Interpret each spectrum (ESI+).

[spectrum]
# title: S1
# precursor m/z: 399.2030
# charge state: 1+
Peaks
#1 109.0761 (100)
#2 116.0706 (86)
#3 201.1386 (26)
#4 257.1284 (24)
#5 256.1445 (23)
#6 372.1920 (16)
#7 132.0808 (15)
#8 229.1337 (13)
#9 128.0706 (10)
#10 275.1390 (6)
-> Likely formula C21H26N4O4 ([M+H]+, ion C21H27N4O4+). Likely class: Carboxylic acids and derivatives. (p = 0.99). Observed at 3.3 min.
Ranked candidates for C21H26N4O4 [M+H]+: N#CCN1CCCC1C(=O)NC(Cc1ccccc1)C(=O)N1CCCC1C(=O)O (in silico), p=0.17; none of these, p=0.83

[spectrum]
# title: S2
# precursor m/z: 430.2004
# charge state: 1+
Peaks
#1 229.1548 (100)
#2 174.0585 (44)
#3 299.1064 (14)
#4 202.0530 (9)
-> Fragments: 299.1064 C13H19N2O4S+, 229.1548 C11H21N2O3+, 202.0530 C8H12NO3S+, 174.0585 C7H12NO2S+. Likely formula C19H31N3O6S ([M+H]+, ion C19H32N3O6S+). Likely class: Carboxylic acids and derivatives. (p = 0.92). Observed at 3.2 min.

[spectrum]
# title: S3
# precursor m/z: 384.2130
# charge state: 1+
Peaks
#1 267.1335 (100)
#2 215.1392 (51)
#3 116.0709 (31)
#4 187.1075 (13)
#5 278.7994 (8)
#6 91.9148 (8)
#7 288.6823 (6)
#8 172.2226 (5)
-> Likely formula C18H29N3O6 ([M+H]+, ion C18H30N3O6+). (p = 0.97). Observed at 3.2 min.

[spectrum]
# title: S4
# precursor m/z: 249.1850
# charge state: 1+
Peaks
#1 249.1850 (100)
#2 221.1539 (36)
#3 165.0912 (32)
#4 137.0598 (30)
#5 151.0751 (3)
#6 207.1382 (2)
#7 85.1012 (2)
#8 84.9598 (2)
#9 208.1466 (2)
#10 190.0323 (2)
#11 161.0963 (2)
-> Ion formula C16H25O2+; adduct and structure open. (p = 1.00). Observed at 3.6 min.

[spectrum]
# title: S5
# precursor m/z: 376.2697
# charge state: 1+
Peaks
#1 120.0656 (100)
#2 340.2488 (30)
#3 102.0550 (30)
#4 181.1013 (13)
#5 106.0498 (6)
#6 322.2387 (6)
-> Likely formula C19H37NO6 ([M+H]+, ion C19H38NO6+). (p = 0.95). Observed at 3.4 min.

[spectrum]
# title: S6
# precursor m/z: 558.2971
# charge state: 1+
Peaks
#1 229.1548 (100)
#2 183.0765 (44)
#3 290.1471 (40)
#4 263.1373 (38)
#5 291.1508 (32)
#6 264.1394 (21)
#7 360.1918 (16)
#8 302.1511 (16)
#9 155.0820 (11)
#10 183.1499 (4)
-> Unknown. Observed at 3.2 min.

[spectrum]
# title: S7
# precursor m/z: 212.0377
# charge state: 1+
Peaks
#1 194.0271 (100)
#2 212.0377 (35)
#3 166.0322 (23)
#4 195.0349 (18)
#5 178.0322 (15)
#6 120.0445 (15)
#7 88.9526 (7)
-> Likely formula C9H9NO3S ([M+H]+, ion C9H10NO3S+). (p = 0.92). Observed at 3.5 min.

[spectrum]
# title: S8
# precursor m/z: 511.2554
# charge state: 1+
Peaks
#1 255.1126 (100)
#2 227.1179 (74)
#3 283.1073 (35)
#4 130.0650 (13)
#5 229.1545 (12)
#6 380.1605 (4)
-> Likely formula C27H34N4O6 ([M+H]+, ion C27H35N4O6+). (p = 0.95). Observed at 3.5 min.

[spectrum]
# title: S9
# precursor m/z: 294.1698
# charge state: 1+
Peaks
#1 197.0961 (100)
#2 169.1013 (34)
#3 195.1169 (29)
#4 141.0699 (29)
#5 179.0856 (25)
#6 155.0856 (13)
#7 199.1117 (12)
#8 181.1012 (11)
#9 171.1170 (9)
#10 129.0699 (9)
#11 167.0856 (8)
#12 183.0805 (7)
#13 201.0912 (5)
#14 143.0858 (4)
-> Likely formula C16H20O4 ([M+NH4]+, ion C16H24NO4+). (p = 0.91). Observed at 3.6 min.

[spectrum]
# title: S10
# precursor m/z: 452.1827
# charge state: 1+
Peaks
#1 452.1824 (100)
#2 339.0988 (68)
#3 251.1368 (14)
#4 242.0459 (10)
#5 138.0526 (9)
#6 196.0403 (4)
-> Likely formula C19H31N3O6S ([M+Na]+, ion C19H31N3NaO6S+). Likely class: Carboxylic acids and derivatives. (p = 0.96). Observed at 3.2 min.

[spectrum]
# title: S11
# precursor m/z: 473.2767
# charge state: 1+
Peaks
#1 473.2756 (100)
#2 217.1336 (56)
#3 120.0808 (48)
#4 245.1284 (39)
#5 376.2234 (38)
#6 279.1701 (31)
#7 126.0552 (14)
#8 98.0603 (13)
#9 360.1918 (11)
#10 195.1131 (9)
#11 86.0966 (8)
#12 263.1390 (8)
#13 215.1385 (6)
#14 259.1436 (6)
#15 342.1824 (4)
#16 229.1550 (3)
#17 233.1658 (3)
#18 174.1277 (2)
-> Likely formula C25H36N4O5 ([M+H]+, ion C25H37N4O5+). Likely class: Polypeptides. (p = 0.99). Observed at 3.2 min.
Ranked candidates for C25H36N4O5 [M+H]+: CC(C)CC(NC(=O)C(Cc1ccccc1)NC(=O)C1CCCN1C(=O)C1CCCN1)C(=O)O (in silico), p=0.09; CCC(C)C(NC(=O)C(Cc1ccccc1)NC(=O)C1CCCN1C(=O)C1CCCN1)C(=O)O (in silico), p=0.06; none of these, p=0.85

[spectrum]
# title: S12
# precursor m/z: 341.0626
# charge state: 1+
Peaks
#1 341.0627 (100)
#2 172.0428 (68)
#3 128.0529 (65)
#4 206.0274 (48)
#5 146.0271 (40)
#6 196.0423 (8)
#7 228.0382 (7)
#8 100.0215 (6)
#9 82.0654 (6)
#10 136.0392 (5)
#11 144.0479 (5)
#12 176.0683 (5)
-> Main product ions: 206.0274 C10H8NO2S+, 172.0428 C7H10NO2S+, 146.0271 C5H8NO2S+, 128.0529 C6H10NS+. Likely formula C14H16N2O4S2 ([M+H]+, ion C14H17N2O4S2+). Likely class: Carboxylic acids and derivatives. (p = 0.99). Observed at 3.2 min.

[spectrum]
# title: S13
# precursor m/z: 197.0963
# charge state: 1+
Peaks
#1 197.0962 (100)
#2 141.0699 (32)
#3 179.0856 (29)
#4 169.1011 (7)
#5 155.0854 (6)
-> Ion formula C14H13O+; adduct and structure open. (p = 1.00). Observed at 3.5 min.

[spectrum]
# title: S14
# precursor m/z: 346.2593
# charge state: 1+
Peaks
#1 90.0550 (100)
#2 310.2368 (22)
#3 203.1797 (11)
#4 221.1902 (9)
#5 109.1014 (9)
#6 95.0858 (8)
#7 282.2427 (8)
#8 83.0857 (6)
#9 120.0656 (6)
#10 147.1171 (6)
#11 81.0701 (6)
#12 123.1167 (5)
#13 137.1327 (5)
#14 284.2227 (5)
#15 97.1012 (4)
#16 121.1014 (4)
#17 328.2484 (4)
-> Assigned ions: 310.2368 C18H32NO3+, 203.1797 C15H23+, 90.0550 C3H8NO2+. Likely formula C18H35NO5 ([M+H]+, ion C18H36NO5+). Likely class: Carboxylic acids and derivatives. (p = 0.97). Observed at 3.5 min.

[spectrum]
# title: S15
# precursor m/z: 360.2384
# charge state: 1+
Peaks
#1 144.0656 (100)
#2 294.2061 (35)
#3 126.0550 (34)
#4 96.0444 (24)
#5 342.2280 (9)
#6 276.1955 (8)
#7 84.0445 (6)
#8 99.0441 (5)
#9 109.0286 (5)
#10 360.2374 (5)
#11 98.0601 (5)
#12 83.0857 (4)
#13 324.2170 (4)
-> Peaks explained: 294.2061 C17H28NO3+, 144.0656 C6H10NO3+. Ion formula C18H34NO6+; adduct and structure open. (p = 1.00). Observed at 3.4 min.

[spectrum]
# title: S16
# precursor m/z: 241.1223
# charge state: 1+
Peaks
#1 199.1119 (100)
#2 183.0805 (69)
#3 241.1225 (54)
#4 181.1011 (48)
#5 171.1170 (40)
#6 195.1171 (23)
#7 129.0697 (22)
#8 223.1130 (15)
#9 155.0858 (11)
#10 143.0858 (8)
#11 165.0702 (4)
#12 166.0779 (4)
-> Ion formula C16H17O2+; adduct and structure open. (p = 1.00). Observed at 3.5 min.

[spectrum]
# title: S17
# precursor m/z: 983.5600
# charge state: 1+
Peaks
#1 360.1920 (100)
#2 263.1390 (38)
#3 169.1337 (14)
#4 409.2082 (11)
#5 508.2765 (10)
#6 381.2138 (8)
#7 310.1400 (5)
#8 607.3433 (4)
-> Not annotated. Observed at 3.2 min.

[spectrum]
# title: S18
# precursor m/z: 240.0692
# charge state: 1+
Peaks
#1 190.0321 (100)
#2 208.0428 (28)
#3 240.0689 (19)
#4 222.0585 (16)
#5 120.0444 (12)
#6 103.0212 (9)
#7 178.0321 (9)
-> Likely formula C11H13NO3S ([M+H]+, ion C11H14NO3S+). (p = 0.97). Observed at 3.5 min.
Ranked candidates for C11H13NO3S [M+H]+: COC(O)C1CSC(c2ccccc2O)=N1 (in silico), p=0.09; COCC1(O)CSC(c2ccccc2O)=N1 (in silico), p=0.04; COC1(CO)CSC(c2ccccc2O)=N1 (in silico), p=0.03; COC1SC(c2ccccc2O)=NC1CO (in silico), p=0.03; none of these, p=0.81

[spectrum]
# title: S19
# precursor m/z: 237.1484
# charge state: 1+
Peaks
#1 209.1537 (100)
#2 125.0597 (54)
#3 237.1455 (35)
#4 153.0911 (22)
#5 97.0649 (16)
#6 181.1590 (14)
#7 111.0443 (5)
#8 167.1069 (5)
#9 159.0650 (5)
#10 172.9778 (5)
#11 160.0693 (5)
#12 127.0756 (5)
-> Ion formula C14H21O3+; adduct and structure open. (p = 1.00). Observed at 3.7 min.

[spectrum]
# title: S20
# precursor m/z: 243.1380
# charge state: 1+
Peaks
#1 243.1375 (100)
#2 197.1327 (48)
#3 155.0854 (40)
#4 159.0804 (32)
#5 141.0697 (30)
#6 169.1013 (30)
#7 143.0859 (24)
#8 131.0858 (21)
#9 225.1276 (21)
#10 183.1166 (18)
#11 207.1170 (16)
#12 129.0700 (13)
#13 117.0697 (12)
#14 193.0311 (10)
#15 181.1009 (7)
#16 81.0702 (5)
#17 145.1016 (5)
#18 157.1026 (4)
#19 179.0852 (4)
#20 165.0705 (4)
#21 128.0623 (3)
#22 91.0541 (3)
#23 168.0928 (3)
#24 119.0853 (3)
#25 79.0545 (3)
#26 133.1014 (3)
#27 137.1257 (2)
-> Ion formula C16H19O2+; adduct and structure open. (p = 1.00). Observed at 3.6 min.
Ranked candidates: 6-[2-[(E)-3-hydroxybut-1-enyl]phenyl]hex-5-enoic acid, CC(O)C=Cc1ccccc1C=CCCCC(=O)O as [M+H-H2O]+, p=0.20; O=C1CCC2(O1)C1CCC2Cc2ccccc2C1 as [M+H]+, p=0.04; O=C(O)CCC1(O)C2CCC1Cc1ccccc1C2 as [M+H-H2O]+, p=0.03; none of these, p=0.73

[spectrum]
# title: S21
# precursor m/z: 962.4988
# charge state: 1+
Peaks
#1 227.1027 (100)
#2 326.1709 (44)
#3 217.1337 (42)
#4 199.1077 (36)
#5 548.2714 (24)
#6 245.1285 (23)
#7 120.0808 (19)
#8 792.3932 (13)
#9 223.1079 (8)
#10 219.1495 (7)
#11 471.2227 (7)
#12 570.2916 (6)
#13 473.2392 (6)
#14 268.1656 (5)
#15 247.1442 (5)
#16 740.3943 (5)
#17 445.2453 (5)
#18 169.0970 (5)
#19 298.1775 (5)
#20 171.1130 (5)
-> Likely formula C48H67N9O12 ([M+H]+, ion C48H68N9O12+). Likely class: Carboxylic acids and derivatives. (p = 0.93). Observed at 3.2 min.
Ranked candidates for C48H67N9O12 [M+H]+: CC(NC(=O)C(N)C(C)C)C(=O)N1CCCC1C(=O)NC(Cc1ccccc1)C(=O)N1CCCC1C(=O)NC(CCC(=O)O)C(=O)NC(C(=O)NC(Cc1ccccc1)C(=O)NCC(=O)O)C(C)C (in silico), p=0.11; none of these, p=0.89

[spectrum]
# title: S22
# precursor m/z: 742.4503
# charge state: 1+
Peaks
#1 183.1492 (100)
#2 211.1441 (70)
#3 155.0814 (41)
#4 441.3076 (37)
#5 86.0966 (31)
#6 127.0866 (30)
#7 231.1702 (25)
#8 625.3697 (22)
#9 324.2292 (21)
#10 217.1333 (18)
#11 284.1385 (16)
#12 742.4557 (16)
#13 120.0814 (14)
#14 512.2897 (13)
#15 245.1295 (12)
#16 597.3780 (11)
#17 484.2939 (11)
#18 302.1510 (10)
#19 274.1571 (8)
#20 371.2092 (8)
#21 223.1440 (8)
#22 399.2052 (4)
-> Likely formula C38H59N7O8 ([M+H]+, ion C38H60N7O8+). Likely class: Polypeptides. (p = 0.96). Observed at 3.3 min.
Ranked candidates for C38H59N7O8 [M+H]+: CCC(C)C(NC(=O)C(NC(=O)C1CCCN1C(=O)C(Cc1ccccc1)NC(=O)C1CCCN1C(=O)CN)C(C)CC)C(=O)NC(C(=O)O)C(C)C, p=0.48; CCC(C)C(NC(=O)C1CCCN1C(=O)C(Cc1ccccc1)NC(=O)C1CCCN1C(=O)CN)C(=O)NC(CC(C)C)C(=O)NC(C(=O)O)C(C)C, p=0.12; none of these, p=0.40

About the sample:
The study covers: Pseudomonas, Bacillus
Mass spectrometer: Q Exactive
Medium: LB agar
Time: 96 h
Project: Pseud Bac timecourse 2
MassIVE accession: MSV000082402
